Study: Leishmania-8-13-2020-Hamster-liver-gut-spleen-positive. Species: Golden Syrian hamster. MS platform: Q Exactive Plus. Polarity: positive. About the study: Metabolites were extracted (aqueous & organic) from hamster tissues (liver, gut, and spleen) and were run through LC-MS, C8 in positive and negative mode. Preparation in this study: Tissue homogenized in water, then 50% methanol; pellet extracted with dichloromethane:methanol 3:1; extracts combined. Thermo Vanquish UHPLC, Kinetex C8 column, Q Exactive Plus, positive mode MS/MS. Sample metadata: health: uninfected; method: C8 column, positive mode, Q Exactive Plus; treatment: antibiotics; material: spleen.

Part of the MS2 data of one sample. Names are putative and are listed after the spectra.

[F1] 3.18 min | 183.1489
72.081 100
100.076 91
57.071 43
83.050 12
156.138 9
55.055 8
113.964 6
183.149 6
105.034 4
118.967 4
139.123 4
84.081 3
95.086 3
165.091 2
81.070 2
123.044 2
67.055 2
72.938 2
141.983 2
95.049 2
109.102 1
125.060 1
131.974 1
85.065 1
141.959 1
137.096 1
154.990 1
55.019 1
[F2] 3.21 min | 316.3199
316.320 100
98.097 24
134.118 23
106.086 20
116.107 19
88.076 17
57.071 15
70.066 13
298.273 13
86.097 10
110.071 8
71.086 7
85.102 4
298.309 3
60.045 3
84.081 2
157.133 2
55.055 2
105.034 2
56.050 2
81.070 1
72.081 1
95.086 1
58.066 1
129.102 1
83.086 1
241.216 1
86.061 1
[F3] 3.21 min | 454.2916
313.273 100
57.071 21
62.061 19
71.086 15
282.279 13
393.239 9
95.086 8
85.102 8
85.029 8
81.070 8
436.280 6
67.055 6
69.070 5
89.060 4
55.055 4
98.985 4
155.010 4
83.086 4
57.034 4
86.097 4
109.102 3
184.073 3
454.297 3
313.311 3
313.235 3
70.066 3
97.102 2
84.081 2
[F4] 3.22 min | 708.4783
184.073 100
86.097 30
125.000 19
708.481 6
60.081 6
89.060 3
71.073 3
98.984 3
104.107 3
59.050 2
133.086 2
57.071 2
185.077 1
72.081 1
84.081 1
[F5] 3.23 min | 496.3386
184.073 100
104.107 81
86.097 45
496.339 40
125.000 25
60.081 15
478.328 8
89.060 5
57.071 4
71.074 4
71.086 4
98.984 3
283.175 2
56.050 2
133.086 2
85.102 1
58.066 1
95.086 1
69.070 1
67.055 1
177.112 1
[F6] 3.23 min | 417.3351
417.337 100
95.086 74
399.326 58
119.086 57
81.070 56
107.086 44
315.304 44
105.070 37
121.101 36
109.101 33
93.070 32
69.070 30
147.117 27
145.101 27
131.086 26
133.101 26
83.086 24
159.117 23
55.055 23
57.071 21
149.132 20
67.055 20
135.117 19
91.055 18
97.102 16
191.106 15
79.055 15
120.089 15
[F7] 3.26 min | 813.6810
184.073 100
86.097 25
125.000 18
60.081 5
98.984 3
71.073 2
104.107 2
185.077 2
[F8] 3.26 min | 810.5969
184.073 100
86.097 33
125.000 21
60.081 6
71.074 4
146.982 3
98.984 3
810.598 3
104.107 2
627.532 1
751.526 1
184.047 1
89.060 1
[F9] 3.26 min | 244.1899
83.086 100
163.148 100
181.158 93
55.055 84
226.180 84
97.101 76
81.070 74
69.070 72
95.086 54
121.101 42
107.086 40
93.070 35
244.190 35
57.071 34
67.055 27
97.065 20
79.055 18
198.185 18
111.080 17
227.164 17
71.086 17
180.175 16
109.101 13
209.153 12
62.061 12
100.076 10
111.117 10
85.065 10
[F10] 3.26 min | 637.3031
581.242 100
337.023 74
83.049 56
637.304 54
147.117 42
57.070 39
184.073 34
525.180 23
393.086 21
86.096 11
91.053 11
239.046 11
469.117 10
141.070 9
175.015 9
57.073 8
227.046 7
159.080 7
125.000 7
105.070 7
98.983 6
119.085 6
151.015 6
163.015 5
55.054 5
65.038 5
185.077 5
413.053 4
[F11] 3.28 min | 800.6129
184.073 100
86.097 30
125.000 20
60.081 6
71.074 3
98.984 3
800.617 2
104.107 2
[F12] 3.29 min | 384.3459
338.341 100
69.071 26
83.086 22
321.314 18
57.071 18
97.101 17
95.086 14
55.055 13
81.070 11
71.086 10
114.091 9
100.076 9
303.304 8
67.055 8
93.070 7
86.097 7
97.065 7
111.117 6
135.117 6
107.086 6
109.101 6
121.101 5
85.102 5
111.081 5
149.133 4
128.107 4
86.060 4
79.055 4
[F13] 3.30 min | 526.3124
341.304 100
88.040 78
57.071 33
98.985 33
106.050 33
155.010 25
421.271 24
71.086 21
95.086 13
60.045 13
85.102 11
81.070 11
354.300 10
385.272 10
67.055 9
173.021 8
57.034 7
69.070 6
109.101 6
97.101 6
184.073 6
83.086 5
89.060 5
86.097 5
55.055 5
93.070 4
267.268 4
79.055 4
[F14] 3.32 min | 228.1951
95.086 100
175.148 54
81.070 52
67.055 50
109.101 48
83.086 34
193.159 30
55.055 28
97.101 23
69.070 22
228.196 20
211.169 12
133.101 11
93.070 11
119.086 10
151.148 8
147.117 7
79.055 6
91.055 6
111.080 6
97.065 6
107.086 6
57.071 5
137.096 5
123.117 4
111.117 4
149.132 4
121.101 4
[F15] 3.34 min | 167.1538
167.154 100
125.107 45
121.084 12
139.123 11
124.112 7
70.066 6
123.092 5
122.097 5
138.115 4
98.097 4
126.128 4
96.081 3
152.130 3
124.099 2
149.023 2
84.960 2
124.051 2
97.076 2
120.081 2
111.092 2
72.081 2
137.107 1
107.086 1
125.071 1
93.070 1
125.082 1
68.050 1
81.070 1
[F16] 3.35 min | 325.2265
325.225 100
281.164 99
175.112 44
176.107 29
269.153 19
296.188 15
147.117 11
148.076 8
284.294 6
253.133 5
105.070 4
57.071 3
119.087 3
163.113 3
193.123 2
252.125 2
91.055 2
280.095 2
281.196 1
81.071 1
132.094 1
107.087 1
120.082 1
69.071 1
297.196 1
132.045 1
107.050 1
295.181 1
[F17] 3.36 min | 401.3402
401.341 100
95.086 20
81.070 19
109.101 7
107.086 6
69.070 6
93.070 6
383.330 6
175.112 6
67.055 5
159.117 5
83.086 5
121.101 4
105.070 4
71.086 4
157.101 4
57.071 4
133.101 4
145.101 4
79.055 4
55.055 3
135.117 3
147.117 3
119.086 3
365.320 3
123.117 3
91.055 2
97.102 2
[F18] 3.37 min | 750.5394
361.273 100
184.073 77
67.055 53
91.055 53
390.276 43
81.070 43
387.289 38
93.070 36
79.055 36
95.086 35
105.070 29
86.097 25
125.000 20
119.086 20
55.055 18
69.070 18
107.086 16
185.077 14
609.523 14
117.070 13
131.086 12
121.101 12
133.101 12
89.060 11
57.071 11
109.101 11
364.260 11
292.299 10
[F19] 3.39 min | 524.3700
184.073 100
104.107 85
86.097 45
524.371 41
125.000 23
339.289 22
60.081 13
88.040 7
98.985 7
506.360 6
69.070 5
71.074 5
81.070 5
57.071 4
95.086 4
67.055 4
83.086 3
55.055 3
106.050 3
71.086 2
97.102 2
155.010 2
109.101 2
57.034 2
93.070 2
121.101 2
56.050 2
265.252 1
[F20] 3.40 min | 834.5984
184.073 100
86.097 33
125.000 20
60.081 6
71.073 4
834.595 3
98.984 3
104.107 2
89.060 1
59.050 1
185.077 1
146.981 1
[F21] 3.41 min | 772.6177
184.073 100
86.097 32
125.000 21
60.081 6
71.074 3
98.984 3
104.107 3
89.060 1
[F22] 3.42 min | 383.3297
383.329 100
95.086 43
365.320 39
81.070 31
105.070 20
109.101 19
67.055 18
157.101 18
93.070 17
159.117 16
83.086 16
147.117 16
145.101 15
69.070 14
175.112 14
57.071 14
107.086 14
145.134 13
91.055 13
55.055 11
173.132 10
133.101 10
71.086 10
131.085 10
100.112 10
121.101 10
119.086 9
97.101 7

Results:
F1 (183.1489): Composition C10H19N2O+; not identified further.
Annotated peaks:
- m/z 55.055 C4H7+
- m/z 57.071 C4H9+
- m/z 72.081 C4H10N+
- m/z 83.050 C5H7O+
- m/z 100.076 C5H10NO+ (C5H9N lost)
- m/z 156.138 C9H18NO+ (HCN lost)
- m/z 183.149 C10H19N2O+ precursor
F2 (316.3199): Composition C19H42NO2+; not identified further.
Annotated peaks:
- m/z 55.055 C4H7+
- m/z 57.071 C4H9+
- m/z 71.086 C5H11+
- m/z 81.070 C6H9+
- m/z 83.086 C6H11+
- m/z 85.102 C6H13+
- m/z 95.086 C7H11+
- m/z 316.320 C19H42NO2+ precursor
F3 (454.2916): Level 3: LPE 16:0 | C21H44NO7P | [M+H]+.
Annotated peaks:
- m/z 55.055 C4H7+
- m/z 57.071 C4H9+
- m/z 62.061 C2H8NO+
- m/z 67.055 C5H7+
- m/z 69.070 C5H9+
- m/z 71.086 C5H11+
- m/z 81.070 C6H9+
- m/z 85.029 C4H5O2+
- m/z 85.102 C6H13+
- m/z 89.060 C4H9O2+
- m/z 95.086 C7H11+
- m/z 98.985 H4O4P+
- m/z 155.010 C3H8O5P+
- m/z 282.279 C18H36NO+
- m/z 313.273 C19H37O3+
- m/z 393.239 C19H38O6P+ (C2H7NO lost)
- m/z 454.297 C21H45NO7P+ precursor
F4 (708.4783): Composition C36H71NO10P+; not identified further.
Annotated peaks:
- m/z 60.081 C3H10N+
- m/z 86.097 C5H12N+
- m/z 125.000 C2H6O4P+
- m/z 184.073 C5H15NO4P+
- m/z 708.481 C36H71NO10P+ precursor
F5 (496.3386): Level 3: LPC 16:0 | C24H50NO7P | [M+H]+.
Annotated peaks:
- m/z 57.071 C4H9+
- m/z 60.081 C3H10N+
- m/z 86.097 C5H12N+
- m/z 104.107 C5H14NO+
- m/z 125.000 C2H6O4P+
- m/z 184.073 C5H15NO4P+
- m/z 478.328 C24H49NO6P+ (H2O lost)
- m/z 496.339 C24H51NO7P+ precursor
F6 (417.3351): Level 3: related to the [M+H-H2O]+ ion of 7alpha-Hydroxycholesterol, CC(C)CCCC(C)C1CCC2C3C(O)C=C4CC(O)CCC4(C)C3CCC12C, with +O2 (+31.9898 Da). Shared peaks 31, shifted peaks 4. Ion formula C27H45O3+. The scaffold is a hypothesis.
Annotated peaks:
- m/z 55.055 C4H7+
- m/z 57.071 C4H9+
- m/z 67.055 C5H7+
- m/z 69.070 C5H9+
- m/z 81.070 C6H9+
- m/z 83.086 C6H11+
- m/z 91.055 C7H7+
- m/z 93.070 C7H9+
- m/z 95.086 C7H11+
- m/z 97.102 C7H13+
- m/z 105.070 C8H9+
- m/z 107.086 C8H11+
- m/z 109.101 C8H13+
- m/z 119.086 C9H11+
- m/z 121.101 C9H13+
- m/z 131.086 C10H11+
- m/z 133.101 C10H13+
- m/z 135.117 C10H15+
- m/z 145.101 C11H13+
- m/z 147.117 C11H15+
- m/z 149.132 C11H17+
- m/z 159.117 C12H15+
- m/z 399.326 C27H43O2+ (H2O lost)
- m/z 417.337 C27H45O3+ precursor
F7 (813.6810): Fragments are those of a sphingomyelin. Mass fits SM 42:2;O2, C47H93N2O6P, as [M+H]+.
Annotated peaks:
- m/z 60.081 C3H10N+
- m/z 86.097 C5H12N+
- m/z 125.000 C2H6O4P+
- m/z 184.073 C5H15NO4P+
F8 (810.5969): Likely formula C46H84NO8P ([M+H]+, ion C46H85NO8P+). Likely class: Glycerophospholipids.
Annotated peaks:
- m/z 60.081 C3H10N+
- m/z 86.097 C5H12N+
- m/z 125.000 C2H6O4P+
- m/z 184.073 C5H15NO4P+
- m/z 810.598 C46H85NO8P+ precursor
F9 (244.1899): Composition C13H26NO3+; not identified further.
Annotated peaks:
- m/z 55.055 C4H7+
- m/z 57.071 C4H9+
- m/z 62.061 C2H8NO+
- m/z 67.055 C5H7+
- m/z 69.070 C5H9+
- m/z 71.086 C5H11+
- m/z 79.055 C6H7+
- m/z 81.070 C6H9+
- m/z 83.086 C6H11+
- m/z 85.065 C5H9O+
- m/z 93.070 C7H9+
- m/z 95.086 C7H11+
- m/z 97.065 C6H9O+
- m/z 97.101 C7H13+
- m/z 100.076 C5H10NO+
- m/z 107.086 C8H11+
- m/z 109.101 C8H13+
- m/z 111.080 C7H11O+
- m/z 111.117 C8H15+
- m/z 121.101 C9H13+
- m/z 163.148 C12H19+ (CH7NO3 lost)
- m/z 180.175 C12H22N+ (CH2O2 + H2O lost)
- m/z 181.158 C12H21O+ (CH5NO2 lost)
- m/z 198.185 C12H24NO+ (CH2O2 lost)
- m/z 209.153 C13H21O2+ (H2O + NH3 lost)
- m/z 226.180 C13H24NO2+ (H2O lost)
- m/z 227.164 C13H23O3+ (NH3 lost)
- m/z 244.190 C13H26NO3+ precursor
Ranked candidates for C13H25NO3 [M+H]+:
- 0.11 13-amino-13-oxotridecanoic acid, NC(=O)CCCCCCCCCCCC(=O)O (in silico)
- 0.89 not listed
F10 (637.3031): Unknown.
F11 (800.6129): Composition C45H87NO8P+; not identified further.
Annotated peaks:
- m/z 60.081 C3H10N+
- m/z 86.097 C5H12N+
- m/z 125.000 C2H6O4P+
- m/z 184.073 C5H15NO4P+
- m/z 800.617 C45H87NO8P+ precursor
F12 (384.3459): Likely formula C23H45NO3 ([M+H]+, ion C23H46NO3+). Likely class: Fatty Acyls.
Annotated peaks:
- m/z 55.055 C4H7+
- m/z 57.071 C4H9+
- m/z 67.055 C5H7+
- m/z 69.071 C5H9+
- m/z 71.086 C5H11+
- m/z 81.070 C6H9+
- m/z 83.086 C6H11+
- m/z 85.102 C6H13+
- m/z 86.097 C5H12N+
- m/z 93.070 C7H9+
- m/z 95.086 C7H11+
- m/z 97.065 C6H9O+
- m/z 97.101 C7H13+
- m/z 100.076 C5H10NO+
- m/z 107.086 C8H11+
- m/z 109.101 C8H13+
- m/z 111.081 C7H11O+
- m/z 111.117 C8H15+
- m/z 114.091 C6H12NO+
- m/z 121.101 C9H13+
- m/z 135.117 C10H15+
- m/z 149.133 C11H17+
- m/z 338.341 C22H44NO+ (CH2O2 lost)
F13 (526.3124): Lipid LPS 18:0 (C24H48NO9P, [M+H]+); chains and positions are not fixed.
Annotated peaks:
- m/z 55.055 C4H7+
- m/z 57.034 C3H5O+
- m/z 57.071 C4H9+
- m/z 60.045 C2H6NO+
- m/z 67.055 C5H7+
- m/z 69.070 C5H9+
- m/z 71.086 C5H11+
- m/z 81.070 C6H9+
- m/z 83.086 C6H11+
- m/z 85.102 C6H13+
- m/z 86.097 C5H12N+
- m/z 88.040 C3H6NO2+
- m/z 89.060 C4H9O2+
- m/z 93.070 C7H9+
- m/z 95.086 C7H11+
- m/z 97.101 C7H13+
- m/z 98.985 H4O4P+
- m/z 106.050 C3H8NO3+
- m/z 109.101 C8H13+
- m/z 155.010 C3H8O5P+
- m/z 173.021 C3H10O6P+
- m/z 184.073 C5H15NO4P+
- m/z 341.304 C21H41O3+
- m/z 354.300 C21H40NO3+
- m/z 385.272 C18H42O6P+
- m/z 421.271 C21H42O6P+
F14 (228.1951): Composition C13H26NO2+; not identified further.
Annotated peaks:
- m/z 55.055 C4H7+
- m/z 57.071 C4H9+
- m/z 67.055 C5H7+
- m/z 69.070 C5H9+
- m/z 79.055 C6H7+
- m/z 81.070 C6H9+
- m/z 83.086 C6H11+
- m/z 91.055 C7H7+
- m/z 93.070 C7H9+
- m/z 95.086 C7H11+
- m/z 97.065 C6H9O+
- m/z 97.101 C7H13+
- m/z 107.086 C8H11+
- m/z 109.101 C8H13+
- m/z 111.080 C7H11O+
- m/z 111.117 C8H15+
- m/z 119.086 C9H11+
- m/z 123.117 C9H15+
- m/z 133.101 C10H13+ (C3H13NO2 lost)
- m/z 147.117 C11H15+ (C2H11NO2 lost)
- m/z 149.132 C11H17+ (C2H9NO2 lost)
- m/z 151.148 C11H19+ (C2H7NO2 lost)
- m/z 175.148 C13H19+ (2 H2O + NH3 lost)
- m/z 193.159 C13H21O+ (H2O + NH3 lost)
- m/z 211.169 C13H23O2+ (NH3 lost)
- m/z 228.196 C13H26NO2+ precursor
F15 (167.1538): Composition C10H19N2+; not identified further.
Annotated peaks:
- m/z 70.066 C4H8N+ (C6H11N lost)
- m/z 96.081 C6H10N+ (C4H9N lost)
- m/z 97.076 C5H9N2+ (C5H10 lost)
- m/z 98.097 C6H12N+ (C4H7N lost)
- m/z 122.097 C8H12N+ (C2H7N lost)
- m/z 123.092 C7H11N2+ (C3H8 lost)
- m/z 124.112 C8H14N+ (C2H5N lost)
- m/z 125.107 C7H13N2+ (C3H6 lost)
- m/z 126.128 C8H16N+ (C2H3N lost)
- m/z 139.123 C8H15N2+ (C2H4 lost)
- m/z 167.154 C10H19N2+ precursor
F16 (325.2265): No confident match or formula.
F17 (401.3402): Composition C27H45O2+; not identified further. Likely class: Steroids and steroid derivatives.
Annotated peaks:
- m/z 55.055 C4H7+
- m/z 57.071 C4H9+
- m/z 67.055 C5H7+
- m/z 69.070 C5H9+
- m/z 71.086 C5H11+
- m/z 79.055 C6H7+
- m/z 81.070 C6H9+
- m/z 83.086 C6H11+
- m/z 91.055 C7H7+
- m/z 93.070 C7H9+
- m/z 95.086 C7H11+
- m/z 97.102 C7H13+
- m/z 105.070 C8H9+
- m/z 107.086 C8H11+
- m/z 109.101 C8H13+
- m/z 119.086 C9H11+
- m/z 121.101 C9H13+
- m/z 123.117 C9H15+
- m/z 133.101 C10H13+
- m/z 135.117 C10H15+
- m/z 145.101 C11H13+
- m/z 147.117 C11H15+
- m/z 157.101 C12H13+
- m/z 159.117 C12H15+
- m/z 175.112 C12H15O+
- m/z 365.320 C27H41+ (2 H2O lost)
- m/z 383.330 C27H43O+ (H2O lost)
- m/z 401.341 C27H45O2+ precursor
F18 (750.5394): Composition C43H77NO7P+; not identified further.
Annotated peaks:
- m/z 55.055 C4H7+
- m/z 57.071 C4H9+
- m/z 67.055 C5H7+
- m/z 69.070 C5H9+
- m/z 79.055 C6H7+
- m/z 81.070 C6H9+
- m/z 86.097 C5H12N+
- m/z 91.055 C7H7+
- m/z 93.070 C7H9+
- m/z 95.086 C7H11+
- m/z 105.070 C8H9+
- m/z 107.086 C8H11+
- m/z 109.101 C8H13+
- m/z 117.070 C9H9+
- m/z 119.086 C9H11+
- m/z 121.101 C9H13+
- m/z 125.000 C2H6O4P+
- m/z 131.086 C10H11+
- m/z 133.101 C10H13+
- m/z 184.073 C5H15NO4P+
- m/z 292.299 C20H38N+
- m/z 361.273 C23H37O3+
- m/z 364.260 C22H36O4+•
- m/z 387.289 C25H39O3+
- m/z 390.276 C20H41NO4P+
F19 (524.3700): lysophosphatidylcholine; LPC 18:0; C26H54NO7P; [M+H]+.
Annotated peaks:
- m/z 57.071 C4H9+
- m/z 60.081 C3H10N+
- m/z 69.070 C5H9+
- m/z 81.070 C6H9+
- m/z 86.097 C5H12N+
- m/z 88.040 C3H6NO2+
- m/z 95.086 C7H11+
- m/z 98.985 H4O4P+
- m/z 104.107 C5H14NO+
- m/z 125.000 C2H6O4P+
- m/z 184.073 C5H15NO4P+
- m/z 339.289 C21H39O3+
- m/z 506.360 C26H53NO6P+ (H2O lost)
- m/z 524.371 C26H55NO7P+ precursor
F20 (834.5984): Level 3: PC 40:6 | C48H84NO8P | [M+H]+. Only the total of carbons and double bonds is known.
Annotated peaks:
- m/z 60.081 C3H10N+
- m/z 86.097 C5H12N+
- m/z 125.000 C2H6O4P+
- m/z 184.073 C5H15NO4P+
- m/z 834.595 C48H85NO8P+ precursor
F21 (772.6177): Lipid: PC O-36:2 (C44H86NO7P, [M+H]+).
Annotated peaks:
- m/z 60.081 C3H10N+
- m/z 86.097 C5H12N+
- m/z 125.000 C2H6O4P+
- m/z 184.073 C5H15NO4P+
F22 (383.3297): No confident match or formula.
